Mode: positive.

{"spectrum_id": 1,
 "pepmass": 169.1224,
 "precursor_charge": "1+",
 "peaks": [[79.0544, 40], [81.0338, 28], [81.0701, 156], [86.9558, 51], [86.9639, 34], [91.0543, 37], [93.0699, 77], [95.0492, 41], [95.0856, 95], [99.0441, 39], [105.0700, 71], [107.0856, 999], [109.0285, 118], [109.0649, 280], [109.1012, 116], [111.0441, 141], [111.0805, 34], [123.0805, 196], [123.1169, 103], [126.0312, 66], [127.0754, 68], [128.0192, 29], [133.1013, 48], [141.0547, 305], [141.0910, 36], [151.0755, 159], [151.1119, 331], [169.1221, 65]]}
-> Ion C10H17O2+, likely [M+H]+ of C10H16O2; structure open. Retention 3.6 min.
Annotated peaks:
- 169.1221: precursor
- 151.1119: C10H15O+ (loss of H2O)
- 133.1013: C10H13+ (loss of 2 H2O)
- 127.0754: C7H11O2+ (loss of C3H6)
- 123.1169: C9H15+ (loss of CH2O2)
- 123.0805: C8H11O+ (loss of C2H6O)
- 111.0441: C6H7O2+ (loss of C4H10)
- 109.1012: C8H13+ (loss of C2H4O2)
- 109.0649: C7H9O+ (loss of C3H8O)
- 107.0856: C8H11+ (loss of C2H6O2)
- 105.0700: C8H9+ (loss of C2H8O2)
- 95.0856: C7H11+ (loss of C3H6O2)
- 95.0492: C6H7O+ (loss of C4H10O)
- 93.0699: C7H9+ (loss of C3H8O2)
- 81.0701: C6H9+ (loss of C4H8O2)
- 79.0544: C6H7+ (loss of C4H10O2)

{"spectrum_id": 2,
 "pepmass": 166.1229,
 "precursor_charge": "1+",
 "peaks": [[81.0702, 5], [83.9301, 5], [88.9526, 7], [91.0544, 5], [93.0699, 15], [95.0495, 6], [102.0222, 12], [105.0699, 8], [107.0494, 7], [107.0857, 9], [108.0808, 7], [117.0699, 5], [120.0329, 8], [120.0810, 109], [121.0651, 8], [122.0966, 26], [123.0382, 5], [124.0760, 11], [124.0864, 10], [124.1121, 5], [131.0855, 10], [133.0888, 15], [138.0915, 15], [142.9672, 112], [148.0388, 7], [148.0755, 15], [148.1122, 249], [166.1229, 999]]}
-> The ion is C10H16NO+. Retention 1.3 min.
Annotated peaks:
- 166.1229: precursor
- 148.1122: C10H14N+ (loss of H2O)
- 138.0915: C8H12NO+ (loss of C2H4)
- 131.0855: C10H11+ (loss of H2O + NH3)
- 124.0760: C7H10NO+ (loss of C3H6)
- 122.0966: C8H12N+ (loss of C2H4O)
- 120.0810: C8H10N+ (loss of C2H6O)
- 93.0699: C7H9+ (loss of C3H7NO)

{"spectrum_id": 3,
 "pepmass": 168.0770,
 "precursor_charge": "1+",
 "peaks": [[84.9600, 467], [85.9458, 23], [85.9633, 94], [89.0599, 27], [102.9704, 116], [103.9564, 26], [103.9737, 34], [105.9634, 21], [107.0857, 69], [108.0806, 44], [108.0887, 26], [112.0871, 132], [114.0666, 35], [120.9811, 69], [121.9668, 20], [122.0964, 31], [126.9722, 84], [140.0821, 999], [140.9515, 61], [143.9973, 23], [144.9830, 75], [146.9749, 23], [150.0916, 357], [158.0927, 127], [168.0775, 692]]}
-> The ion is C7H10N3O2+. Retention 1.1 min.
Annotated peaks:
- 168.0775: precursor
- 140.0821: C6H10N3O+ (loss of CO)
- 112.0871: C5H10N3+ (loss of C2O2)

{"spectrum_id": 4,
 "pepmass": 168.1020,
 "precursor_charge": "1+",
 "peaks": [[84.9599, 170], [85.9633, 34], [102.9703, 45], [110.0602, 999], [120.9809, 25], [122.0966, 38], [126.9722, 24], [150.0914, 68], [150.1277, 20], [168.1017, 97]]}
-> Ion C9H14NO2+, likely [M+H]+ of C9H13NO2; structure open. Retention 2.8 min.
Annotated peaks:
- 168.1017: precursor
- 150.0914: C9H12NO+ (loss of H2O)
- 110.0602: C6H8NO+ (loss of C3H6O)

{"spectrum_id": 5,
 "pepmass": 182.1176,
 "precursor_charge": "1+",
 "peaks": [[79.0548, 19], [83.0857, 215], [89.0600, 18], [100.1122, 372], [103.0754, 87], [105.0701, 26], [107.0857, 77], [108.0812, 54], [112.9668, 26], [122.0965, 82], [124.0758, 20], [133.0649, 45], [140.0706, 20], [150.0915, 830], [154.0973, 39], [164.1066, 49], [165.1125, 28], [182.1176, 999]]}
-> The ion is C10H16NO2+. Retention 2.2 min.
Annotated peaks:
- 182.1176: precursor
- 164.1066: C10H14NO+ (loss of H2O)
- 150.0915: C9H12NO+ (loss of CH4O)
- 133.0649: C9H9O+ (loss of CH7NO)
- 122.0965: C8H12N+ (loss of C2H4O2)
- 108.0812: C7H10N+ (loss of C3H6O2)
- 107.0857: C8H11+ (loss of C2H5NO2)
- 103.0754: C5H11O2+ (loss of C5H5N)
- 100.1122: C6H14N+ (loss of C4H2O2)
- 83.0857: C6H11+ (loss of C4H5NO2)

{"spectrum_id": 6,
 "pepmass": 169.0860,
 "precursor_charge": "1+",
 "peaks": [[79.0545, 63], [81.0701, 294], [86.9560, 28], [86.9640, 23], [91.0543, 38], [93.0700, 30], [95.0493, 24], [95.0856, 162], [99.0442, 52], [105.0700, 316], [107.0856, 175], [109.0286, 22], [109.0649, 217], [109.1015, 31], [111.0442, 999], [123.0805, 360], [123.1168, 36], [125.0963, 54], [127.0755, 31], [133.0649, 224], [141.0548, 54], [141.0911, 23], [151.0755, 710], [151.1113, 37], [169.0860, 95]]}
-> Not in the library, but it fragments like Terrein (CC=CC1=CC(=O)C(O)C1O) offset by +14.0157 = +CH2. Likely C9H12O3, observed as [M+H]+. The scaffold is a hypothesis. Retention 2.9 min.
Annotated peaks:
- 169.0860: precursor
- 151.0755: C9H11O2+ (loss of H2O)
- 141.0911: C8H13O2+ (loss of CO)
- 133.0649: C9H9O+ (loss of 2 H2O)
- 127.0755: C7H11O2+ (loss of C2H2O)
- 123.0805: C8H11O+ (loss of CH2O2)
- 111.0442: C6H7O2+ (loss of C3H6O)
- 109.0649: C7H9O+ (loss of C2H4O2)
- 107.0856: C8H11+ (loss of CH2O3)
- 105.0700: C8H9+ (loss of CH2O2 + H2O)
- 95.0856: C7H11+ (loss of C2H2O3)
- 95.0493: C6H7O+ (loss of C3H6O2)
- 93.0700: C7H9+ (loss of C2H4O3)
- 91.0543: C7H7+ (loss of C2H6O3)
- 81.0701: C6H9+ (loss of C3H4O3)
- 79.0545: C6H7+ (loss of C3H6O3)

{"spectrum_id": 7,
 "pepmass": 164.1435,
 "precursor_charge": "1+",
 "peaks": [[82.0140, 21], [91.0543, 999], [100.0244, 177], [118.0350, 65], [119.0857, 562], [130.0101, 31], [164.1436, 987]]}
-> The ion is C11H18N+. Likely class: Benzene and substituted derivatives. Retention 3.5 min.
Annotated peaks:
- 164.1436: precursor
- 119.0857: C9H11+ (loss of C2H7N)
- 91.0543: C7H7+ (loss of C4H11N)

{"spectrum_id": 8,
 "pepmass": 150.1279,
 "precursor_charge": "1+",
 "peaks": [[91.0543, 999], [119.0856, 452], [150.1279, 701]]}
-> The ion is C10H16N+. Likely class: Benzene and substituted derivatives. Retention 3.4 min.
Annotated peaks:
- 150.1279: precursor
- 119.0856: C9H11+ (loss of CH5N)
- 91.0543: C7H7+ (loss of C3H9N)

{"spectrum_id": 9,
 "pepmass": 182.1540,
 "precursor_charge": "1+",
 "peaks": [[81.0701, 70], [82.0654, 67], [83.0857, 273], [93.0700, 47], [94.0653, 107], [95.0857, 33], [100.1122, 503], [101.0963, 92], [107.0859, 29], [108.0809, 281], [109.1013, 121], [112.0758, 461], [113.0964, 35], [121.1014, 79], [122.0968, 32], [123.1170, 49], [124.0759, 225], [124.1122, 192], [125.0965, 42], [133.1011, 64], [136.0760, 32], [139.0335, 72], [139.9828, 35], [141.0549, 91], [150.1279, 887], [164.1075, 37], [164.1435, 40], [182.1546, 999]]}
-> The ion is C11H20NO+. Retention 3.6 min.
Annotated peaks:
- 182.1546: precursor
- 164.1435: C11H18N+ (loss of H2O)
- 150.1279: C10H16N+ (loss of CH4O)
- 133.1011: C10H13+ (loss of CH7NO)
- 125.0965: C8H13O+ (loss of C3H7N)
- 124.1122: C8H14N+ (loss of C3H6O)
- 124.0759: C7H10NO+ (loss of C4H10)
- 123.1170: C9H15+ (loss of C2H5NO)
- 121.1014: C9H13+ (loss of C2H7NO)
- 112.0758: C6H10NO+ (loss of C5H10)
- 109.1013: C8H13+ (loss of C3H7NO)
- 108.0809: C7H10N+ (loss of C4H10O)
- 101.0963: C6H13O+ (loss of C5H7N)
- 100.1122: C6H14N+ (loss of C5H6O)
- 94.0653: C6H8N+ (loss of C5H12O)
- 93.0700: C7H9+ (loss of C4H11NO)
- 83.0857: C6H11+ (loss of C5H9NO)
- 82.0654: C5H8N+
- 81.0701: C6H9+

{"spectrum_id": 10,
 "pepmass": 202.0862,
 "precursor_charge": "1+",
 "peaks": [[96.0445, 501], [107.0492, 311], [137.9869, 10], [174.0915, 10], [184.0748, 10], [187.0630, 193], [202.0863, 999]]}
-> Ion formula probably C12H12NO2+. Retention 2.9 min.
Annotated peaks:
- 202.0863: precursor
- 187.0630: C11H9NO2+•
- 107.0492: C7H7O+ (loss of C5H5NO)
- 96.0445: C5H6NO+

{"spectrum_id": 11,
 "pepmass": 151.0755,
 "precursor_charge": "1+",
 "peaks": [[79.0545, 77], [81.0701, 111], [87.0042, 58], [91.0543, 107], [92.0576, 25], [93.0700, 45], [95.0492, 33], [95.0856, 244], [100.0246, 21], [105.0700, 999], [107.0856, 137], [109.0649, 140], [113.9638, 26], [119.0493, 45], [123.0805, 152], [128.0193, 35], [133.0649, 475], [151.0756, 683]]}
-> The ion is C9H11O2+. Co-elutes with scan 6, which gives this ion as a fragment: possibly formed in the source. Retention 2.9 min.
Annotated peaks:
- 151.0756: precursor
- 133.0649: C9H9O+ (loss of H2O)
- 123.0805: C8H11O+ (loss of CO)
- 119.0493: C8H7O+ (loss of CH4O)
- 109.0649: C7H9O+ (loss of C2H2O)
- 107.0856: C8H11+ (loss of CO2)
- 105.0700: C8H9+ (loss of CH2O2)
- 95.0856: C7H11+ (loss of C2O2)
- 93.0700: C7H9+ (loss of C2H2O2)
- 91.0543: C7H7+ (loss of C2H4O2)
- 81.0701: C6H9+ (loss of C3H2O2)
- 79.0545: C6H7+ (loss of C3H4O2)

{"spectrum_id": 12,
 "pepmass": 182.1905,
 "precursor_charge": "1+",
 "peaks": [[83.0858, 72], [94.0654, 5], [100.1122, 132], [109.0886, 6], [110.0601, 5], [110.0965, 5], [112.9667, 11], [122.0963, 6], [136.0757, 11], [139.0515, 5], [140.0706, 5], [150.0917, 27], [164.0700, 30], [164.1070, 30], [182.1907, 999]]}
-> The ion is C12H24N+. Retention 1.1 min.
Annotated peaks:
- 182.1907: precursor
- 110.0965: C7H12N+ (loss of C5H12)
- 100.1122: C6H14N+ (loss of C6H10)
- 83.0858: C6H11+ (loss of C6H13N)

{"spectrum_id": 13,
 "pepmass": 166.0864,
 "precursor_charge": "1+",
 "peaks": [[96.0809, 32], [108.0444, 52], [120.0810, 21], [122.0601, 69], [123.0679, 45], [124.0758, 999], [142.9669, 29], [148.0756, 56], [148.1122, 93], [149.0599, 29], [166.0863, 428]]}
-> The ion is C9H12NO2+. Retention 3.4 min.
Annotated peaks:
- 166.0863: precursor
- 148.0756: C9H10NO+ (loss of H2O)
- 124.0758: C7H10NO+ (loss of C2H2O)
- 122.0601: C7H8NO+ (loss of C2H4O)
- 108.0444: C6H6NO+ (loss of C3H6O)

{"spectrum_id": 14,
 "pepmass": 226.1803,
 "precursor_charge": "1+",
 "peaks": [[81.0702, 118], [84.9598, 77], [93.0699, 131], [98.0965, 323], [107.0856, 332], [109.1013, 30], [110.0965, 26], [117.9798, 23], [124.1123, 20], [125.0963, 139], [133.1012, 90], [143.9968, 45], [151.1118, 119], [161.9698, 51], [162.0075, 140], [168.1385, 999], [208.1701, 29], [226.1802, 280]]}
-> Ion C13H24NO2+, likely [M+H]+ of C13H23NO2; structure open. Retention 3.4 min.
Annotated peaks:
- 226.1802: precursor
- 168.1385: C10H18NO+ (loss of C3H6O)
- 151.1118: C10H15O+ (loss of C3H9NO)
- 133.1012: C10H13+ (loss of C3H11NO2)
- 125.0963: C8H13O+
- 107.0856: C8H11+
- 98.0965: C6H12N+
- 93.0699: C7H9+
- 81.0702: C6H9+

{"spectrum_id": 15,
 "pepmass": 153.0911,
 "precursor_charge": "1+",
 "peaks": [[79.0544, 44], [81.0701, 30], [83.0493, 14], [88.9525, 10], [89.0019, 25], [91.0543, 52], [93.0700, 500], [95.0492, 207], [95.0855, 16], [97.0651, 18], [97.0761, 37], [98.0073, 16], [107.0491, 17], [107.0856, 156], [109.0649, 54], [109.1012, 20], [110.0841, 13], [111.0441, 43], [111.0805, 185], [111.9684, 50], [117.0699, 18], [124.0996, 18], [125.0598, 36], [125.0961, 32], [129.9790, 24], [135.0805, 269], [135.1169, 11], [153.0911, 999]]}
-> The ion is C9H13O2+. Retention 3.4 min.
Annotated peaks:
- 153.0911: precursor
- 135.0805: C9H11O+ (loss of H2O)
- 125.0961: C8H13O+ (loss of CO)
- 125.0598: C7H9O2+ (loss of C2H4)
- 111.0805: C7H11O+ (loss of C2H2O)
- 111.0441: C6H7O2+ (loss of C3H6)
- 109.1012: C8H13+ (loss of CO2)
- 109.0649: C7H9O+ (loss of C2H4O)
- 107.0856: C8H11+ (loss of CH2O2)
- 95.0492: C6H7O+ (loss of C3H6O)
- 93.0700: C7H9+ (loss of C2H4O2)
- 91.0543: C7H7+ (loss of C2H6O2)
- 81.0701: C6H9+ (loss of C3H4O2)
- 79.0544: C6H7+ (loss of C3H6O2)

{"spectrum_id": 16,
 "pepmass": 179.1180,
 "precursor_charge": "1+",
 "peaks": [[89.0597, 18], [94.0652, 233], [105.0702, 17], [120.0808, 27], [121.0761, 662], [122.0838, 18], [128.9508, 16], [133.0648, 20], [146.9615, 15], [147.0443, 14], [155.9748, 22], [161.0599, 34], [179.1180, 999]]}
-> The ion is C10H15N2O+. Retention 2.8 min.
Annotated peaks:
- 179.1180: precursor
- 121.0761: C7H9N2+ (loss of C3H6O)
- 120.0808: C8H10N+ (loss of C2H5NO)
- 94.0652: C6H8N+ (loss of C4H7NO)

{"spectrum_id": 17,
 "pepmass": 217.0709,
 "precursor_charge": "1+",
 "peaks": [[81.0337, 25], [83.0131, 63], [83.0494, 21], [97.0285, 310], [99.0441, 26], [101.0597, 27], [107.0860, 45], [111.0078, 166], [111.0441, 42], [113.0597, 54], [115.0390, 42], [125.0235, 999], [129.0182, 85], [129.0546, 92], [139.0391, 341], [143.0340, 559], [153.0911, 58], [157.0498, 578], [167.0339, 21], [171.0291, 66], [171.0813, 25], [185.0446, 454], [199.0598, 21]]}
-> Ion C9H13O6+, likely [M+H]+ of C9H12O6; structure open. Retention 3.5 min.
Annotated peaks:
- 185.0446: C8H9O5+ (loss of CH4O)
- 171.0291: C7H7O5+ (loss of C2H6O)
- 157.0498: C7H9O4+ (loss of C2H4O2)
- 143.0340: C6H7O4+ (loss of C3H6O2)
- 139.0391: C7H7O3+ (loss of C2H6O3)
- 129.0546: C6H9O3+ (loss of C3H4O3)
- 129.0182: C5H5O4+ (loss of C4H8O2)
- 125.0235: C6H5O3+ (loss of C3H8O3)
- 115.0390: C5H7O3+
- 113.0597: C6H9O2+
- 111.0441: C6H7O2+
- 111.0078: C5H3O3+
- 97.0285: C5H5O2+
- 83.0131: C4H3O2+

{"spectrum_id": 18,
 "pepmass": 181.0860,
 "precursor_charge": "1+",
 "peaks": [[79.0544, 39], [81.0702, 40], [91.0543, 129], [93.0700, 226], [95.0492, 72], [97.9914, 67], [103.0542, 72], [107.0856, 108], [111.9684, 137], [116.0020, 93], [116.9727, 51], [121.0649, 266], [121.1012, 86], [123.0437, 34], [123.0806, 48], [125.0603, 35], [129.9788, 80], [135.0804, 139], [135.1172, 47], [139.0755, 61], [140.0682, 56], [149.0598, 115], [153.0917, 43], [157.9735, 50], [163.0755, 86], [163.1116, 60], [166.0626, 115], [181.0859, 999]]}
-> The ion is C10H13O3+. Retention 3.0 min.
Annotated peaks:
- 181.0859: precursor
- 166.0626: C9H10O3+•
- 163.0755: C10H11O2+ (loss of H2O)
- 153.0917: C9H13O2+ (loss of CO)
- 149.0598: C9H9O2+ (loss of CH4O)
- 139.0755: C8H11O2+ (loss of C2H2O)
- 135.0804: C9H11O+ (loss of CH2O2)
- 125.0603: C7H9O2+ (loss of C3H4O)
- 123.0806: C8H11O+ (loss of C2H2O2)
- 123.0437: C7H7O2+ (loss of C3H6O)
- 121.0649: C8H9O+ (loss of C2H4O2)
- 107.0856: C8H11+ (loss of C2H2O3)
- 103.0542: C8H7+ (loss of C2H6O3)
- 95.0492: C6H7O+ (loss of C4H6O2)
- 93.0700: C7H9+ (loss of C3H4O3)
- 91.0543: C7H7+ (loss of C3H6O3)
- 81.0702: C6H9+
- 79.0544: C6H7+

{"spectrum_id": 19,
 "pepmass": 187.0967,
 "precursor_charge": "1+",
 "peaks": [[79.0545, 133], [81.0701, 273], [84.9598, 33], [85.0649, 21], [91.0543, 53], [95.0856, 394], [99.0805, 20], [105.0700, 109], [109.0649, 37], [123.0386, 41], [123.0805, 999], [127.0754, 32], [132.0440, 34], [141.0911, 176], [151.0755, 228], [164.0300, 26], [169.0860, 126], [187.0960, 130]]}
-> Ion C9H15O4+, likely [M+H]+ of C9H14O4; structure open. Retention 4.0 min.
Annotated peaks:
- 187.0960: precursor
- 169.0860: C9H13O3+ (loss of H2O)
- 151.0755: C9H11O2+ (loss of 2 H2O)
- 141.0911: C8H13O2+ (loss of CH2O2)
- 123.0805: C8H11O+ (loss of CH2O2 + H2O)
- 105.0700: C8H9+ (loss of CH6O4)
- 95.0856: C7H11+ (loss of C2H4O4)
- 91.0543: C7H7+ (loss of C2H8O4)
- 81.0701: C6H9+
- 79.0545: C6H7+

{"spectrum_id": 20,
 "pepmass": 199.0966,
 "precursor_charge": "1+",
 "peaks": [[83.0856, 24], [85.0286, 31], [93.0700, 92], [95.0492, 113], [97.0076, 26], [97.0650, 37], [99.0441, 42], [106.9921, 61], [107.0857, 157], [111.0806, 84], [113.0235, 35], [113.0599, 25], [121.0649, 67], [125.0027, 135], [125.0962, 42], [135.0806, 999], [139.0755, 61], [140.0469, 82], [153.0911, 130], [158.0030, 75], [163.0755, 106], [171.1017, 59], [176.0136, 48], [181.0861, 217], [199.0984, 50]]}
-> Ion C10H15O4+, likely [M+H]+ of C10H14O4; structure open. Retention 3.8 min.
Annotated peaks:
- 199.0984: precursor
- 181.0861: C10H13O3+ (loss of H2O)
- 171.1017: C9H15O3+ (loss of CO)
- 163.0755: C10H11O2+ (loss of 2 H2O)
- 153.0911: C9H13O2+ (loss of CH2O2)
- 139.0755: C8H11O2+ (loss of C2H4O2)
- 135.0806: C9H11O+ (loss of CH2O2 + H2O)
- 125.0962: C8H13O+ (loss of C2H2O3)
- 121.0649: C8H9O+ (loss of C2H6O3)
- 111.0806: C7H11O+ (loss of C3H4O3)
- 107.0857: C8H11+ (loss of C2H4O4)
- 99.0441: C5H7O2+
- 95.0492: C6H7O+
- 93.0700: C7H9+

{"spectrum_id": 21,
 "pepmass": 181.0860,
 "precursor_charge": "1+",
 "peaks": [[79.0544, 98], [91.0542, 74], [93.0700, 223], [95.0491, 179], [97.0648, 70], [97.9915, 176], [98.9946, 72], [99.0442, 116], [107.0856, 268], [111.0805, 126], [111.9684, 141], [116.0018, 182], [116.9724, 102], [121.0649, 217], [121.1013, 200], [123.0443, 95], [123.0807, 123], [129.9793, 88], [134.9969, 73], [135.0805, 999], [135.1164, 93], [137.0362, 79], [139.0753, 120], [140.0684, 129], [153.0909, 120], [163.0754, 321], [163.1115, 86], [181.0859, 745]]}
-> The ion is C10H13O3+. May be an in-source fragment of scan 20. Retention 3.8 min.
Annotated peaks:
- 181.0859: precursor
- 163.0754: C10H11O2+ (loss of H2O)
- 153.0909: C9H13O2+ (loss of CO)
- 139.0753: C8H11O2+ (loss of C2H2O)
- 135.0805: C9H11O+ (loss of CH2O2)
- 123.0807: C8H11O+ (loss of C2H2O2)
- 123.0443: C7H7O2+ (loss of C3H6O)
- 121.0649: C8H9O+ (loss of C2H4O2)
- 111.0805: C7H11O+ (loss of C3H2O2)
- 107.0856: C8H11+ (loss of C2H2O3)
- 99.0442: C5H7O2+ (loss of C5H6O)
- 97.0648: C6H9O+ (loss of C4H4O2)
- 95.0491: C6H7O+ (loss of C4H6O2)
- 93.0700: C7H9+ (loss of C3H4O3)
- 91.0542: C7H7+ (loss of C3H6O3)
- 79.0544: C6H7+

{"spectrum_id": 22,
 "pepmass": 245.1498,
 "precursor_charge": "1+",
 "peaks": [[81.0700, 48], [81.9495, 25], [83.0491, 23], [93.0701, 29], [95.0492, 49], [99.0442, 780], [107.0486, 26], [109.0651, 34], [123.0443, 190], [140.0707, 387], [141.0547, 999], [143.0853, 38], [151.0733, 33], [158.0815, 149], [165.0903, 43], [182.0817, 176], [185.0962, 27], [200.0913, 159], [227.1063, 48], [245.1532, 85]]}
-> The ion is C11H21N2O4+. Retention 2.4 min.
Annotated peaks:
- 200.0913: C9H14NO4+ (loss of C2H7N)
- 182.0817: C9H12NO3+ (loss of C2H9NO)
- 165.0903: C10H13O2+ (loss of CH8N2O2)
- 158.0815: C7H12NO3+ (loss of C4H9NO)
- 141.0547: C7H9O3+
- 140.0707: C7H10NO2+
- 123.0443: C7H7O2+
- 99.0442: C5H7O2+
- 95.0492: C6H7O+
- 81.0700: C6H9+

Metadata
Source given for the study: environmental samples
Instrument: Q Exactive
Preparation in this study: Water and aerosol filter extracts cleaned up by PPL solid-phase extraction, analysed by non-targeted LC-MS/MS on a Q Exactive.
Run details: material: aerosol filter extract
Title: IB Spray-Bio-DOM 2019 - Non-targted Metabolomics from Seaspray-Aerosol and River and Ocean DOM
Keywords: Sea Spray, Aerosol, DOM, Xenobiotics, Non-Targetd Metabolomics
